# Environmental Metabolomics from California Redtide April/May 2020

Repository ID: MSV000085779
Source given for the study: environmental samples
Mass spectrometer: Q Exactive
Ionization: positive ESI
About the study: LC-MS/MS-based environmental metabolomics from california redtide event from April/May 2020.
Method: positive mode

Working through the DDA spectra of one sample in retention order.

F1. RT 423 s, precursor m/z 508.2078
107.073 / 2,
108.081 / 8 <C7H10N+>,
120.045 / 4 <C7H6NO+>,
122.097 / 8 <C8H12N+>,
134.060 / 3,
146.060 / 18 <C9H8NO+>,
148.076 / 5 <C9H10NO+>,
150.091 / 100 <C9H12NO+>,
172.039 / 5 <C10H6NO2+>,
190.050 / 3,
229.134 / 4,
234.076 / 2,
239.118 / 7 <C15H15N2O+>,
255.149 / 5 <C16H19N2O+>,
257.128 / 10,
267.113 / 9 <C16H15N2O2+>,
270.113 / 2,
278.066 / 2,
279.112 / 2,
281.128 / 5 <C17H17N2O2+>,
283.144 / 27,
293.092 / 3,
297.123 / 2,
299.139 / 8,
309.123 / 10,
315.134 / 4,
325.118 / 4,
327.134 / 36 <C18H19N2O4+>,
335.102 / 3,
340.104 / 2,
341.113 / 4,
353.113 / 7 <C19H17N2O5+>,
436.223 / 2,
446.207 / 3,
464.217 / 4,
490.197 / 10 <C27H28N3O6+>
Interpretation: Ion C27H30N3O7+, likely [M+H]+ of C27H29N3O7; structure open. Class: Tetrapyrroles and derivatives. (p = 0.96)

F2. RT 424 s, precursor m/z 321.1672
81.070 / 1 <C6H9+>,
95.086 / 2 <C7H11+>,
97.065 / 1 <C6H9O+>,
107.086 / 2 <C8H11+>,
109.065 / 1 <C7H9O+>,
109.101 / 2 <C8H13+>,
111.080 / 1 <C7H11O+>,
113.060 / 1 <C6H9O2+>,
119.086 / 1,
121.101 / 4,
123.042 / 1,
123.081 / 12,
125.060 / 1 <C7H9O2+>,
125.097 / 1 <C8H13O+>,
133.100 / 1,
135.081 / 1,
137.096 / 1,
145.101 / 1,
149.096 / 1,
151.075 / 1,
157.101 / 1,
159.117 / 1 <C12H15+>,
163.111 / 1,
165.091 / 3 <C10H13O2+>,
167.070 / 1,
179.106 / 1,
185.133 / 1 <C14H17+>,
199.148 / 1,
233.151 / 30 <C13H22NaO2+>,
259.167 / 8 <C15H24NaO2+>,
263.126 / 2 <C13H20NaO4+>,
263.163 / 4 <C14H24NaO3+>,
275.162 / 9,
303.157 / 11 <C16H24NaO4+>,
303.195 / 2,
321.168 / 100 <C16H26NaO5+ precursor>
Interpretation: Ion C16H26NaO5+, likely [M+Na]+ of C16H26O5; structure open. (p = 0.93).
Chance of each structure for C16H26O5 [M+Na]+: CC1CCC2(C)C(C)C(O)OC3OC4(C)CCC1C32OO4 (0.13); CC1CCC2C(C)C(O)OC3OC4(C)CCC1C32COO4 (0.07); CC1CCC2C(C)C(O)OC3OC4(C)CCCC1C32OO4 (0.03); not listed (0.77)

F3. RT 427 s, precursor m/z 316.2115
83.086 / 21 <C6H11+>,
95.086 / 16 <C7H11+>,
97.065 / 19 <C6H9O+>,
99.081 / 12 <C6H11O+>,
107.086 / 28 <C8H11+>,
109.065 / 15 <C7H9O+>,
109.102 / 56 <C8H13+>,
111.044 / 16 <C6H7O2+>,
111.081 / 18 <C7H11O+>,
113.060 / 14 <C6H9O2+>,
119.086 / 15 <C9H11+>,
121.102 / 14,
123.081 / 22,
123.117 / 13 <C9H15+>,
125.096 / 31 <C8H13O+>,
127.076 / 15 <C7H11O2+>,
135.080 / 23 <C9H11O+>,
137.096 / 54,
143.107 / 19 <C8H15O2+>,
153.091 / 17 <C9H13O2+>,
155.107 / 31 <C9H15O2+>,
169.086 / 16 <C9H13O3+>,
175.148 / 17 <C13H19+>,
181.105 / 12,
189.164 / 12 <C14H21+>,
193.159 / 33 <C13H21O+>,
211.169 / 13 <C13H23O2+>,
217.159 / 26 <C15H21O+>,
227.143 / 13 <C16H19O+>,
235.169 / 66 <C15H23O2+>,
245.153 / 79 <C16H21O2+>,
253.180 / 72 <C15H25O3+>,
263.164 / 57 <C16H23O3+>,
281.175 / 100 <C16H25O4+>,
298.273 / 18,
299.185 / 91
Interpretation: Ion C16H30NO5+, likely [M+NH4]+ of C16H26O5; structure open. (p = 0.97)

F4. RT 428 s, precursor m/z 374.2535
85.065 / 18 <C5H9O+>,
93.071 / 19 <C7H9+>,
95.050 / 21 <C6H7O+>,
95.086 / 57 <C7H11+>,
97.065 / 92 <C6H9O+>,
99.044 / 46 <C5H7O2+>,
99.081 / 20 <C6H11O+>,
101.060 / 41 <C5H9O2+>,
107.086 / 31 <C8H11+>,
109.065 / 33 <C7H9O+>,
109.102 / 52 <C8H13+>,
111.081 / 64 <C7H11O+>,
113.060 / 68 <C6H9O2+>,
115.075 / 42 <C6H11O2+>,
121.101 / 39,
123.081 / 100,
123.117 / 25 <C9H15+>,
125.096 / 29 <C8H13O+>,
127.075 / 21 <C7H11O2+>,
131.070 / 17 <C6H11O3+>,
135.080 / 21 <C9H11O+>,
137.096 / 28,
139.075 / 22 <C8H11O2+>,
141.091 / 23 <C8H13O2+>,
151.112 / 20 <C10H15O+>,
153.091 / 36 <C9H13O2+>,
155.106 / 17 <C9H15O2+>,
169.086 / 39 <C9H13O3+>,
175.112 / 19 <C12H15O+>,
177.127 / 19 <C12H17O+>,
179.107 / 17 <C11H15O2+>,
193.122 / 19 <C12H17O2+>,
195.137 / 16,
235.169 / 18,
321.205 / 26,
339.217 / 23 <C19H31O5+>
Interpretation: Ion C19H36NO6+, likely [M+NH4]+ of C19H32O6; structure open. (p = 0.92)

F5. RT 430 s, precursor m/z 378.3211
81.070 / 1 <C6H9+>,
83.086 / 1 <C6H11+>,
86.061 / 5 <C4H8NO+>,
88.076 / 9 <C4H10NO+>,
89.060 / 1,
93.070 / 1,
95.086 / 2 <C7H11+>,
97.065 / 3 <C6H9O+>,
99.045 / 3 <C5H7O2+>,
99.081 / 1,
100.076 / 1 <C5H10NO+>,
101.060 / 2 <C5H9O2+>,
104.071 / 3 <C4H10NO2+>,
107.086 / 1,
109.065 / 1,
109.102 / 1,
111.081 / 1,
113.060 / 1 <C6H9O2+>,
115.076 / 1 <C6H11O2+>,
121.101 / 1,
123.081 / 2,
132.102 / 3 <C6H14NO2+>,
137.096 / 1,
162.113 / 2 <C7H16NO3+>,
166.107 / 6 <C6H16NO4+>,
215.127 / 2,
240.234 / 1,
286.238 / 9,
286.274 / 24 <C17H36NO2+>,
290.269 / 1,
298.274 / 1,
330.263 / 4,
330.301 / 9 <C19H40NO3+>,
332.279 / 4 <C18H38NO4+>,
360.311 / 2,
378.322 / 100 <C20H44NO5+ precursor>
Interpretation: The ion is best explained as C20H44NO5+.

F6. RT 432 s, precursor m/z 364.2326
75.045 / 5 <C3H7O2+>,
79.055 / 11 <C6H7+>,
81.070 / 11 <C6H9+>,
83.050 / 4,
83.086 / 5 <C6H11+>,
91.055 / 7 <C7H7+>,
93.070 / 18 <C7H9+>,
95.050 / 5 <C6H7O+>,
95.086 / 31 <C7H11+>,
97.065 / 100 <C6H9O+>,
99.045 / 77 <C5H7O2+>,
99.081 / 9 <C6H11O+>,
101.060 / 30 <C5H9O2+>,
105.071 / 7 <C8H9+>,
107.086 / 8 <C8H11+>,
109.065 / 5 <C7H9O+>,
109.102 / 14 <C8H13+>,
111.081 / 31 <C7H11O+>,
113.060 / 68 <C6H9O2+>,
115.076 / 20 <C6H11O2+>,
119.086 / 10 <C9H11+>,
121.101 / 10,
123.081 / 32,
123.117 / 3,
133.102 / 5 <C10H13+>,
135.081 / 3,
135.117 / 5 <C10H15+>,
137.096 / 13,
139.075 / 4 <C8H11O2+>,
141.091 / 12 <C8H13O2+>,
157.086 / 10 <C8H13O3+>,
159.117 / 7 <C12H15+>,
171.102 / 9 <C9H15O3+>,
177.128 / 4 <C12H17O+>,
295.191 / 13,
329.198 / 4 <C17H29O6+>
Interpretation: Ion C17H34NO7+, likely [M+NH4]+ of C17H30O7; structure open. (p = 0.94)

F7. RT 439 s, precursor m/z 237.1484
81.071 / 9 <C6H9+>,
83.086 / 9 <C6H11+>,
93.070 / 9 <C7H9+>,
95.086 / 19 <C7H11+>,
97.065 / 17 <C6H9O+>,
99.081 / 20,
105.070 / 10 <C8H9+>,
107.086 / 23 <C8H11+>,
109.065 / 15 <C7H9O+>,
109.102 / 20 <C8H13+>,
111.081 / 11,
113.060 / 13,
119.086 / 56 <C9H11+>,
121.101 / 39,
123.081 / 48,
125.096 / 10 <C8H13O+>,
131.086 / 10 <C10H11+>,
133.101 / 19 <C10H13+>,
135.081 / 9 <C9H11O+>,
135.117 / 21 <C10H15+>,
137.096 / 61,
139.075 / 40 <C8H11O2+>,
145.101 / 9 <C11H13+>,
149.133 / 10,
159.117 / 70 <C12H15+>,
161.096 / 24 <C11H13O+>,
161.132 / 11 <C12H17+>,
163.111 / 12 <C11H15O+>,
173.133 / 21 <C13H17+>,
177.127 / 47 <C12H17O+>,
179.107 / 100 <C11H15O2+>,
191.143 / 15,
195.138 / 11,
201.127 / 17 <C14H17O+>,
219.138 / 29 <C14H19O2+>,
237.147 / 48 <C14H21O3+ precursor>
Interpretation: Level 3: related to the [M+H]+ ion of Walleminone, C=C1CC(O)C(O)C(C)C(=O)CC2C1CC2(C)C, with -CH4 (-16.0313 Da). That gives C14H20O3 ([M+H]+). The link is tentative.

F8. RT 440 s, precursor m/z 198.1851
79.055 / 5 <C6H7+>,
81.070 / 29 <C6H9+>,
83.086 / 65 <C6H11+>,
85.065 / 7 <C5H9O+>,
86.061 / 10 <C4H8NO+>,
91.055 / 33 <C7H7+>,
93.070 / 15 <C7H9+>,
95.086 / 26 <C7H11+>,
97.065 / 22 <C6H9O+>,
97.102 / 49 <C7H13+>,
100.076 / 18 <C5H10NO+>,
107.086 / 29 <C8H11+>,
109.102 / 13 <C8H13+>,
110.105 / 5,
111.081 / 17 <C7H11O+>,
114.092 / 18 <C6H12NO+>,
121.101 / 27,
122.105 / 14,
123.081 / 10,
123.117 / 13 <C9H15+>,
124.084 / 20,
125.096 / 13 <C8H13O+>,
126.956 / 13,
128.107 / 12 <C7H14NO+>,
134.104 / 5,
135.117 / 10 <C10H15+>,
138.100 / 9,
139.075 / 6,
139.112 / 6 <C9H15O+>,
140.079 / 9,
142.123 / 6 <C8H16NO+>,
144.967 / 5,
156.175 / 5 <C10H22N+>,
163.148 / 90 <C12H19+>,
181.159 / 50 <C12H21O+>,
198.185 / 100 <C12H24NO+ precursor>
Interpretation: Composition C12H24NO+; not identified further. (p = 1.00)

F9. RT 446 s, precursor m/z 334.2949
88.076 / 10 <C4H10NO+>,
91.055 / 2,
93.070 / 28 <C7H9+>,
95.050 / 3 <C6H7O+>,
95.086 / 1,
96.053 / 1,
97.065 / 3,
102.092 / 6 <C5H12NO+>,
107.086 / 4 <C8H11+>,
108.089 / 2,
109.102 / 4 <C8H13+>,
110.105 / 2,
111.081 / 7 <C7H11O+>,
113.060 / 2,
115.076 / 18 <C6H11O2+>,
119.086 / 3 <C9H11+>,
120.089 / 3,
125.096 / 1,
135.081 / 3 <C9H11O+>,
136.084 / 2,
137.096 / 1,
139.076 / 2,
151.076 / 1,
154.094 / 1,
157.086 / 1,
163.075 / 2,
164.079 / 1,
180.110 / 1,
184.206 / 1,
185.081 / 11,
228.232 / 69 <C14H30NO+>,
272.259 / 7 <C16H34NO2+>,
286.274 / 2,
316.196 / 2,
316.284 / 7,
334.295 / 100 <C18H40NO4+ precursor>
Interpretation: Ion formula probably C18H40NO4+. (p = 0.84)

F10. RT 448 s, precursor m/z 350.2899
86.061 / 1,
87.045 / 1,
100.076 / 1,
118.087 / 2 <C5H12NO2+>,
130.086 / 1,
132.102 / 10 <C6H14NO2+>,
148.097 / 1,
182.190 / 1,
200.201 / 1,
206.138 / 1,
210.133 / 2 <C8H20NO5+>,
233.154 / 1,
244.227 / 1,
258.243 / 43 <C15H32NO2+>,
262.238 / 1,
270.243 / 1,
322.130 / 1,
332.279 / 2,
350.290 / 100 <C18H40NO5+ precursor>
Interpretation: Ion formula probably C18H40NO5+. (p = 0.58)

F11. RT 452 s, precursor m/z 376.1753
79.055 / 3,
81.034 / 6 <C5H5O+>,
83.050 / 7 <C5H7O+>,
85.029 / 7 <C4H5O2+>,
87.045 / 2,
91.055 / 100 <C7H7+>,
95.049 / 1,
97.029 / 3,
97.065 / 2,
99.044 / 4,
101.060 / 1,
103.039 / 1,
105.034 / 9 <C7H5O+>,
107.050 / 18 <C7H7O+>,
111.044 / 9 <C6H7O2+>,
113.060 / 3,
123.081 / 1,
127.039 / 3,
129.055 / 14 <C6H9O3+>,
145.050 / 1,
147.065 / 36 <C6H11O4+>,
249.075 / 1,
251.092 / 3,
253.107 / 5 <C13H17O5+>,
341.140 / 2,
359.149 / 5 <C20H23O6+>
Interpretation: Ion C20H26NO6+, likely [M+NH4]+ of C20H22O6; structure open. (p = 0.98).
Chance of each structure for C20H22O6 [M+NH4]+: OCC(O)C1OC(c2ccccc2)OC2COC(c3ccccc3)OC21 (0.15); OCC1OC(c2ccccc2)OC2C(CO)OC(c3ccccc3)OC12 (0.09); OCC1OC(c2ccccc2)OCC(O)C2OC(c3ccccc3)OC12 (0.06); OC1COC(c2ccccc2)OCC2OC(c3ccccc3)OC2C1O (0.05); OC1COC(c2ccccc2)OC(C2COC(c3ccccc3)O2)C1O (0.05); not listed (0.60)

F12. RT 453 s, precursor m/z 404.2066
81.034 / 7 <C5H5O+>,
83.050 / 5 <C5H7O+>,
85.029 / 5 <C4H5O2+>,
91.055 / 100 <C7H7+>,
93.071 / 6 <C7H9+>,
95.086 / 8 <C7H11+>,
97.029 / 5 <C5H5O2+>,
97.065 / 18 <C6H9O+>,
99.045 / 14 <C5H7O2+>,
99.081 / 6 <C6H11O+>,
101.060 / 6 <C5H9O2+>,
105.034 / 10 <C7H5O+>,
107.050 / 10 <C7H7O+>,
107.086 / 7 <C8H11+>,
109.065 / 7 <C7H9O+>,
109.102 / 5 <C8H13+>,
111.045 / 7 <C6H7O2+>,
111.081 / 7 <C7H11O+>,
113.060 / 9 <C6H9O2+>,
115.076 / 6 <C6H11O2+>,
119.086 / 4 <C9H11+>,
121.102 / 8,
123.081 / 17,
125.060 / 5 <C7H9O2+>,
127.039 / 5 <C6H7O3+>,
127.076 / 4 <C7H11O2+>,
129.055 / 11 <C6H9O3+>,
137.096 / 7,
141.091 / 4 <C8H13O2+>,
147.065 / 27 <C6H11O4+>,
169.087 / 5 <C9H13O3+>,
251.091 / 5 <C13H15O5+>,
253.107 / 5,
341.138 / 5,
359.149 / 11,
404.209 / 27 <C22H30NO6+ precursor>
Interpretation: Ion C22H30NO6+, likely [M+NH4]+ of C22H26O6; structure open. (p = 0.94)

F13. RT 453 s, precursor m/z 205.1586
81.070 / 56 <C6H9+>,
83.086 / 7 <C6H11+>,
85.065 / 8 <C5H9O+>,
87.045 / 7,
91.055 / 9 <C7H7+>,
93.070 / 10 <C7H9+>,
95.050 / 71 <C6H7O+>,
95.086 / 23 <C7H11+>,
97.065 / 5 <C6H9O+>,
97.102 / 5 <C7H13+>,
99.081 / 5,
105.070 / 30 <C8H9+>,
107.086 / 30 <C8H11+>,
109.065 / 39 <C7H9O+>,
109.101 / 37 <C8H13+>,
111.080 / 6 <C7H11O+>,
113.963 / 9,
117.070 / 5 <C9H9+>,
119.086 / 36 <C9H11+>,
121.065 / 7 <C8H9O+>,
121.102 / 24,
123.081 / 23,
123.117 / 56 <C9H15+>,
131.086 / 15 <C10H11+>,
135.080 / 22 <C9H11O+>,
135.117 / 15 <C10H15+>,
145.101 / 67 <C11H13+>,
147.117 / 100 <C11H15+>,
149.096 / 24 <C10H13O+>,
159.117 / 17 <C12H15+>,
161.133 / 24 <C12H17+>,
163.112 / 14 <C11H15O+>,
163.148 / 18 <C12H19+>,
187.112 / 6,
187.148 / 38 <C14H19+>,
205.158 / 85 <C14H21O+ precursor>
Interpretation: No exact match. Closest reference: b-Caryophyllene oxide, C=C1CCC2OC2(C)CCC2C1CC2(C)C ([M+H]+ 221.1900), shifted by -16.0313 (-CH4). Formula C14H20O, [M+H]+. The formula is firmer than the structure.

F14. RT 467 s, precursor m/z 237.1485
81.070 / 18 <C6H9+>,
83.086 / 20 <C6H11+>,
93.070 / 11 <C7H9+>,
95.086 / 39 <C7H11+>,
97.065 / 36 <C6H9O+>,
99.081 / 14,
107.086 / 33 <C8H11+>,
109.065 / 22 <C7H9O+>,
109.101 / 41 <C8H13+>,
111.081 / 14 <C7H11O+>,
119.086 / 37 <C9H11+>,
121.101 / 74,
123.081 / 100,
123.117 / 24 <C9H15+>,
125.096 / 13 <C8H13O+>,
131.086 / 16 <C10H11+>,
133.101 / 20 <C10H13+>,
135.117 / 30 <C10H15+>,
137.096 / 51,
139.075 / 23 <C8H11O2+>,
159.117 / 83 <C12H15+>,
161.096 / 11 <C11H13O+>,
161.132 / 19 <C12H17+>,
163.112 / 12 <C11H15O+>,
173.132 / 22 <C13H17+>,
177.127 / 37,
177.164 / 24,
179.107 / 51 <C11H15O2+>,
179.142 / 15,
191.143 / 15,
195.174 / 41,
201.127 / 11 <C14H17O+>,
201.163 / 10,
219.138 / 26 <C14H19O2+>,
219.173 / 23,
237.147 / 70 <C14H21O3+ precursor>
Interpretation: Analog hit: Walleminone | C=C1CC(O)C(O)C(C)C(=O)CC2C1CC2(C)C | [M+H]+ | delta -16.0313 | -CH4. Formula C14H20O3, [M+H]+. The scaffold is a hypothesis.

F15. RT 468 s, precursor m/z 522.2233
95.086 / 2,
97.065 / 5 <C6H9O+>,
99.044 / 3,
108.081 / 9 <C7H10N+>,
120.045 / 2,
122.097 / 8 <C8H12N+>,
123.081 / 3,
150.091 / 100 <C9H12NO+>,
172.039 / 15 <C10H6NO2+>,
190.050 / 6 <C10H8NO3+>,
204.065 / 13 <C11H10NO3+>,
251.118 / 4,
257.128 / 3,
265.097 / 4,
267.113 / 2,
278.066 / 10,
279.112 / 6,
281.128 / 3,
283.107 / 2,
293.092 / 10 <C17H13N2O3+>,
297.123 / 4,
307.108 / 3,
309.123 / 18,
312.110 / 3,
313.120 / 5 <C17H17N2O4+>,
325.117 / 12 <C15H19NO7+•>,
327.133 / 4,
335.103 / 12 <C19H15N2O4+>,
340.105 / 6,
341.112 / 14,
353.113 / 20,
385.140 / 4,
449.193 / 5,
462.203 / 8 <C26H28N3O5+>,
472.187 / 5 <C27H26N3O5+>,
490.197 / 37 <C27H28N3O6+>
Interpretation: Ion C28H32N3O7+, likely [M+H]+ of C28H31N3O7; structure open. (p = 0.97)

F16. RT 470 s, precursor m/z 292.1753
93.070 / 2,
95.086 / 100 <C7H11+>,
113.060 / 2,
155.107 / 11 <C9H15O2+>,
215.128 / 18 <C11H19O4+>
Interpretation: Composition C13H26NO6+; not identified further. (p = 1.00)

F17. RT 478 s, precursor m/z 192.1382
91.055 / 2,
100.025 / 2,
100.076 / 5 <C5H10NO+>,
109.065 / 4,
110.009 / 1,
119.049 / 100 <C8H7O+>,
128.019 / 17,
146.030 / 2,
192.138 / 82 <C12H18NO+ precursor>
Interpretation: Composition C12H18NO+; not identified further. (p = 1.00)

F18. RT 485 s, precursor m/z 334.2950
81.070 / 1,
83.086 / 8 <C6H11+>,
85.065 / 1,
85.101 / 1,
86.061 / 3 <C4H8NO+>,
88.076 / 1,
95.086 / 2 <C7H11+>,
97.065 / 2,
97.102 / 7 <C7H13+>,
99.044 / 1,
99.081 / 2,
101.060 / 1,
107.086 / 1,
109.065 / 1,
109.102 / 2,
110.105 / 1,
111.117 / 2,
113.060 / 1,
118.087 / 1,
121.101 / 2,
122.081 / 53 <C4H12NO3+>,
123.081 / 1,
123.117 / 1,
125.096 / 1,
137.096 / 1,
143.088 / 2,
211.206 / 3,
219.174 / 1,
268.263 / 1,
272.258 / 1,
286.274 / 13,
286.303 / 1,
298.274 / 1,
316.195 / 1,
316.285 / 2,
334.295 / 100 <C18H40NO4+ precursor>
Interpretation: Composition C18H40NO4+; not identified further. (p = 0.90)
